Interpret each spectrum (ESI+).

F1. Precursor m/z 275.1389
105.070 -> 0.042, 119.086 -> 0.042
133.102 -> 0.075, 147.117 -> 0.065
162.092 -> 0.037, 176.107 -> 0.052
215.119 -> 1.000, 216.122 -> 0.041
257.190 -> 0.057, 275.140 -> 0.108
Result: Tentative composition C15H19N2O3+. Eluted at 11.7 min.
Peaks:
  105.070: C8H9+ loss of C7H10N2O3
  119.086: C9H11+ loss of C6H8N2O3
  133.102: C10H13+ loss of C5H6N2O3
  147.117: C11H15+ loss of C4H4N2O3
  176.107: C11H14NO+ loss of C4H5NO2
  215.119: C13H15N2O+ loss of C2H4O2
  275.140: precursor

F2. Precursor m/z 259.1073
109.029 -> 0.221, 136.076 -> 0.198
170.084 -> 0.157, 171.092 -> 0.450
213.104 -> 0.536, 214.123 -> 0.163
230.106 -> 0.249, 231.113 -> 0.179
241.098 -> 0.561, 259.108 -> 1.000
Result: Ion formula C14H15N2O3+; adduct and structure open. Eluted at 11.7 min.
Peaks:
  109.029: C6H5O2+ loss of C8H10N2O
  136.076: C8H10NO+ loss of C6H5NO2
  170.084: C11H10N2+•
  171.092: C11H11N2+ loss of C3H4O3
  213.104: C13H13N2O+ loss of CH2O2
  230.106: C13H14N2O2+•
  231.113: C13H15N2O2+ loss of CO
  241.098: C14H13N2O2+ loss of H2O
  259.108: precursor

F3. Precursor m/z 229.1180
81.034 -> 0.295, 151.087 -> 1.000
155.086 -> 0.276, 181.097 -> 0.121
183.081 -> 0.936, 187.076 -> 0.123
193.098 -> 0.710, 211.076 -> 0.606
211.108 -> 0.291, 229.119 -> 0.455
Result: Ion C10H17N2O4+, likely [M+H]+ of C10H16N2O4; structure open. Class: Diazines. Eluted at 11.7 min.
Peaks:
  81.034: C5H5O+ loss of C5H12N2O3
  151.087: C8H11N2O+ loss of C2H6O3
  181.097: C9H13N2O2+ loss of CH4O2
  193.098: C10H13N2O2+ loss of 2 H2O
  211.108: C10H15N2O3+ loss of H2O
  229.119: precursor

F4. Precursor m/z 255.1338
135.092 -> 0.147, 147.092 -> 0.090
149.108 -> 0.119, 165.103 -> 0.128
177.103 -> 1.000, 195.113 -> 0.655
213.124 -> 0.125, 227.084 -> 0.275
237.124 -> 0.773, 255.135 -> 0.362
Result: Ion C12H19N2O4+, likely [M+H]+ of C12H18N2O4; structure open. Eluted at 11.8 min.
Peaks:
  135.092: C8H11N2+ loss of C4H8O4
  147.092: C9H11N2+ loss of C3H8O4
  149.108: C9H13N2+ loss of C3H6O4
  165.103: C9H13N2O+ loss of C3H6O3
  177.103: C10H13N2O+ loss of C2H6O3
  195.113: C10H15N2O2+ loss of C2H4O2
  213.124: C10H17N2O3+ loss of C2H2O
  237.124: C12H17N2O3+ loss of H2O
  255.135: precursor

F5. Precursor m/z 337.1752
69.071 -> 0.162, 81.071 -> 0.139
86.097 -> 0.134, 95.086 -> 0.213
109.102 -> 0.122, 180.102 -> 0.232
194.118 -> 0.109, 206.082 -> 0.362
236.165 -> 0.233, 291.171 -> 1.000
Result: Ion C17H25N2O5+, likely [M+H]+ of C17H24N2O5; structure open. Eluted at 11.9 min.
Peaks:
  69.071: C5H9+
  81.071: C6H9+
  86.097: C5H12N+
  95.086: C7H11+
  109.102: C8H13+
  180.102: C10H14NO2+ loss of C7H11NO3
  194.118: C11H16NO2+ loss of C6H9NO3
  206.082: C11H12NO3+ loss of C6H13NO2
  236.165: C14H22NO2+ loss of C3H3NO3
  291.171: C16H23N2O3+ loss of CH2O2

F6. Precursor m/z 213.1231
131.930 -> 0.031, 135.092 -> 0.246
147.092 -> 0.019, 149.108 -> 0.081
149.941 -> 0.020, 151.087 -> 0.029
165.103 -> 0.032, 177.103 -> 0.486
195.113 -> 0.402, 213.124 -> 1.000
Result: Ion C10H17N2O3+, likely [M+H]+ of C10H16N2O3; structure open. Class: Diazines. Eluted at 11.9 min.
Structure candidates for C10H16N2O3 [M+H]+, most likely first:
  Cc1cnc(C)c(CC(O)C(O)CO)n1 (in silico) 8%
  4-(5,6-dimethylpyrazin-2-yl)butane-1,2,3-triol, Cc1ncc(CC(O)C(O)CO)nc1C 7%
  Cc1cnc(CC(O)C(O)CO)c(C)n1 (in silico) 4%
  something else 81%
Peaks:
  135.092: C8H11N2+ loss of C2H6O3
  149.108: C9H13N2+ loss of CH2O2 + H2O
  151.087: C8H11N2O+ loss of C2H6O2
  165.103: C9H13N2O+ loss of CH4O2
  177.103: C10H13N2O+ loss of 2 H2O
  195.113: C10H15N2O2+ loss of H2O
  213.124: precursor

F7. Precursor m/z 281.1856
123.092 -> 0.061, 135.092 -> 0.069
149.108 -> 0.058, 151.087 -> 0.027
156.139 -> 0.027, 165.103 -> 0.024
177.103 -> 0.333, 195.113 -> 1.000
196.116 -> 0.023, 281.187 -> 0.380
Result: Ion formula C15H25N2O3+; adduct and structure open. Eluted at 12.0 min.
Peaks:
  123.092: C7H11N2+ loss of C8H14O3
  135.092: C8H11N2+ loss of C7H14O3
  149.108: C9H13N2+ loss of C6H12O3
  177.103: C10H13N2O+ loss of C5H12O2
  195.113: C10H15N2O2+ loss of C5H10O
  281.187: precursor

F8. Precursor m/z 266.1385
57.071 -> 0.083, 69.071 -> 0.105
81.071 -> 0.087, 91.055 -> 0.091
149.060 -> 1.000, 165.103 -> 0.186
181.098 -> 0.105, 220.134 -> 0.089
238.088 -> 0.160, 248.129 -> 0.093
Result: Ion formula C14H20NO4+; adduct and structure open. Eluted at 12.0 min.
Peaks:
  57.071: C4H9+
  69.071: C5H9+ loss of C9H11NO4
  81.071: C6H9+ loss of C8H11NO4
  91.055: C7H7+ loss of C7H13NO4
  149.060: C9H9O2+ loss of C5H11NO2
  220.134: C13H18NO2+ loss of CH2O2
  248.129: C14H18NO3+ loss of H2O

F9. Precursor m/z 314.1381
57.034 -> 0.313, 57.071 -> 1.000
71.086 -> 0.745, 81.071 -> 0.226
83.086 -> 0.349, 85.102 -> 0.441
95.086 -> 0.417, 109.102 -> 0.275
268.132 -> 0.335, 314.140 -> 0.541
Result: Ion formula C18H20NO4+; adduct and structure open. Eluted at 12.1 min.
Peaks:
  57.034: C3H5O+
  57.071: C4H9+
  71.086: C5H11+
  81.071: C6H9+
  83.086: C6H11+
  85.102: C6H13+
  95.086: C7H11+
  109.102: C8H13+
  314.140: precursor

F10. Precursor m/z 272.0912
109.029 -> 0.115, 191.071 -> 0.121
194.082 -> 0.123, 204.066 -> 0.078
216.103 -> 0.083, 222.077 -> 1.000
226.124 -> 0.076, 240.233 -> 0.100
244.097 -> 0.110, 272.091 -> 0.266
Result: Formula C15H13NO4 ([M+H]+), rings plus double bonds: 10. No structure assigned. Eluted at 12.1 min.
Peaks:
  109.029: C6H5O2+ loss of C9H9NO2
  191.071: C11H11O3+ loss of C4H3NO
  204.066: C11H10NO3+ loss of C4H4O
  216.103: C13H14NO2+ loss of C2O2
  222.077: C11H12NO4+ loss of C4H2
  244.097: C14H14NO3+ loss of CO
  272.091: precursor

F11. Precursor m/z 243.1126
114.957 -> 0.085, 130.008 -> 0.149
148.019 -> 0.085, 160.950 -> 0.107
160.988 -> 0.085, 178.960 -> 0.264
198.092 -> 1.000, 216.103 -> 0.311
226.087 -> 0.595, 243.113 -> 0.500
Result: Ion formula C14H15N2O2+; adduct and structure open. Eluted at 12.2 min.
Peaks:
  198.092: C13H12NO+ loss of CH3NO
  216.103: C13H14NO2+ loss of HCN
  226.087: C14H12NO2+ loss of NH3
  243.113: precursor

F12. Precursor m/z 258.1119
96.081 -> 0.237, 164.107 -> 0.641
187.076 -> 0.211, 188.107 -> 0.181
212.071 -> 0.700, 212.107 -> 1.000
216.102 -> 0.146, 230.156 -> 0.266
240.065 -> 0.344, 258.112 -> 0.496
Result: Tentative composition C15H16NO3+. Eluted at 12.2 min.
Peaks:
  96.081: C6H10N+ loss of C9H6O3
  187.076: C12H11O2+ loss of C3H5NO
  188.107: C12H14NO+ loss of C3H2O2
  212.071: C13H10NO2+ loss of C2H6O
  212.107: C14H14NO+ loss of CH2O2
  216.102: C13H14NO2+ loss of C2H2O
  258.112: precursor

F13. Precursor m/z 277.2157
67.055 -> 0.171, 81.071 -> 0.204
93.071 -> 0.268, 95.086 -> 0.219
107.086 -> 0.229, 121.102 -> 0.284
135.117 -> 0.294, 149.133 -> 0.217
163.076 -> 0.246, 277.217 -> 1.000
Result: Ion formula C18H29O2+; adduct and structure open. Class: Fatty Acyls. Eluted at 12.2 min.
Peaks:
  67.055: C5H7+
  81.071: C6H9+ loss of C12H20O2
  93.071: C7H9+ loss of C11H20O2
  95.086: C7H11+ loss of C11H18O2
  107.086: C8H11+ loss of C10H18O2
  121.102: C9H13+ loss of C9H16O2
  135.117: C10H15+ loss of C8H14O2
  149.133: C11H17+ loss of C7H12O2
  163.076: C10H11O2+ loss of C8H18
  277.217: precursor

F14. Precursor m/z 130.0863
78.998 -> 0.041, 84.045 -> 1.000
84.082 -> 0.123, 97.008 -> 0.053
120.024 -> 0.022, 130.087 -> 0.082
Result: Ion formula C6H12NO2+; adduct and structure open. Eluted at 12.3 min.
Peaks:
  84.045: C4H6NO+ loss of C2H6O
  84.082: C5H10N+ loss of CH2O2
  130.087: precursor

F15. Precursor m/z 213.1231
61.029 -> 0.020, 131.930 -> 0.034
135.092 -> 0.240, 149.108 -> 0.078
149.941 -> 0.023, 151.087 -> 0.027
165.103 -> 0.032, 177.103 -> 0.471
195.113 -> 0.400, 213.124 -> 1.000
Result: Ion formula C10H17N2O3+; adduct and structure open. Class: Diazines. Eluted at 12.3 min.
Peaks:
  61.029: C2H5O2+ loss of C8H12N2O
  135.092: C8H11N2+ loss of C2H6O3
  149.108: C9H13N2+ loss of CH2O2 + H2O
  151.087: C8H11N2O+ loss of C2H6O2
  165.103: C9H13N2O+ loss of CH4O2
  177.103: C10H13N2O+ loss of 2 H2O
  195.113: C10H15N2O2+ loss of H2O
  213.124: precursor

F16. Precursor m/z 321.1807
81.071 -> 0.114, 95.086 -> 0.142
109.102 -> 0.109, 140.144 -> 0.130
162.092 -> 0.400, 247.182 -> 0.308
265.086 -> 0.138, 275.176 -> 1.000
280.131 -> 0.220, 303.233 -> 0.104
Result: Ion formula C17H25N2O4+; adduct and structure open. Eluted at 12.3 min.
Peaks:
  81.071: C6H9+
  95.086: C7H11+
  109.102: C8H13+
  140.144: C9H18N+ loss of C8H7NO4
  162.092: C10H12NO+ loss of C7H13NO3
  247.182: C15H23N2O+ loss of C2H2O3
  275.176: C16H23N2O2+ loss of CH2O2

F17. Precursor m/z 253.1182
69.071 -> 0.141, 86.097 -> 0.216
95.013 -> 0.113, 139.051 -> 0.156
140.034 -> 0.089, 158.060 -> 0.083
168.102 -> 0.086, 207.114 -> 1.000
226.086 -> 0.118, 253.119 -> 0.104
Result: Ion C12H17N2O4+, likely [M+H]+ of C12H16N2O4; structure open. Class: Carboxylic acids and derivatives. Eluted at 12.3 min.
Structure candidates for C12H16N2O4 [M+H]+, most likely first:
  CCC(C)C(NC(=O)c1ncccc1O)C(=O)O 44%
  CCC(C)C(NC(=O)c1ccc[nH]c1=O)C(=O)O 4%
  something else 52%
Peaks:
  69.071: C5H9+ loss of C7H8N2O4
  86.097: C5H12N+ loss of C7H5NO4
  95.013: C5H3O2+ loss of C7H14N2O2
  139.051: C6H7N2O2+ loss of C6H10O2
  140.034: C6H6NO3+ loss of C6H11NO
  158.060: C10H8NO+ loss of C2H9NO3
  168.102: C9H14NO2+ loss of C3H3NO2
  207.114: C11H15N2O2+ loss of CH2O2
  253.119: precursor

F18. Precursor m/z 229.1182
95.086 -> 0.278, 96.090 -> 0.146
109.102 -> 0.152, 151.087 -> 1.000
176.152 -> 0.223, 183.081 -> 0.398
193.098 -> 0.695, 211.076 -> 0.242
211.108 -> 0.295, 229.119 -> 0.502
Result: Ion C10H17N2O4+, likely [M+H]+ of C10H16N2O4; structure open. Class: Diazines. Eluted at 12.4 min.
Peaks:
  95.086: C7H11+ loss of C3H6N2O4
  109.102: C8H13+ loss of C2H4N2O4
  151.087: C8H11N2O+ loss of C2H6O3
  193.098: C10H13N2O2+ loss of 2 H2O
  211.108: C10H15N2O3+ loss of H2O
  229.119: precursor

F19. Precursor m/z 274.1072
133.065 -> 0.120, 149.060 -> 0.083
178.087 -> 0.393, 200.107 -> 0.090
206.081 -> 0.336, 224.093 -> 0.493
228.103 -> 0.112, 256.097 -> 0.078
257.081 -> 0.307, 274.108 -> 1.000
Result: Ion formula C15H16NO4+; adduct and structure open. Eluted at 12.7 min.
Peaks:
  133.065: C9H9O+ loss of C6H7NO3
  149.060: C9H9O2+ loss of C6H7NO2
  178.087: C10H12NO2+ loss of C5H4O2
  200.107: C13H14NO+ loss of C2H2O3
  206.081: C11H12NO3+ loss of C4H4O
  224.093: C11H14NO4+ loss of C4H2
  228.103: C14H14NO2+ loss of CH2O2
  256.097: C15H14NO3+ loss of H2O
  274.108: precursor

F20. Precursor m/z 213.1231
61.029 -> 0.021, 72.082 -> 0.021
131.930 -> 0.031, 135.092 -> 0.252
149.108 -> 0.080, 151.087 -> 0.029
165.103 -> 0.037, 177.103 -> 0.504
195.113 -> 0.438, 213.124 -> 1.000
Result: Ion C10H17N2O3+, likely [M+H]+ of C10H16N2O3; structure open. Class: Diazines. Eluted at 12.7 min.
Structure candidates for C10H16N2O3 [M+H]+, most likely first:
  Cc1cnc(C)c(CC(O)C(O)CO)n1 (in silico) 8%
  4-(5,6-dimethylpyrazin-2-yl)butane-1,2,3-triol, Cc1ncc(CC(O)C(O)CO)nc1C 7%
  Cc1cnc(CC(O)C(O)CO)c(C)n1 (in silico) 4%
  something else 81%
Peaks:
  61.029: C2H5O2+ loss of C8H12N2O
  72.082: C4H10N+ loss of C6H7NO3
  135.092: C8H11N2+ loss of C2H6O3
  149.108: C9H13N2+ loss of CH2O2 + H2O
  151.087: C8H11N2O+ loss of C2H6O2
  165.103: C9H13N2O+ loss of CH4O2
  177.103: C10H13N2O+ loss of 2 H2O
  195.113: C10H15N2O2+ loss of H2O
  213.124: precursor

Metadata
Source given for the study: cereal vinegar sediment (food)
Instrument: Q Exactive HF-X
Material: cereal vinegar sediment
Method: positive mode, HSS T3, Q Exactive HF-X
Extract: 80% methanol
Project: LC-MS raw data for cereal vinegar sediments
Tags: cereal vinegar sediment, LC-MS
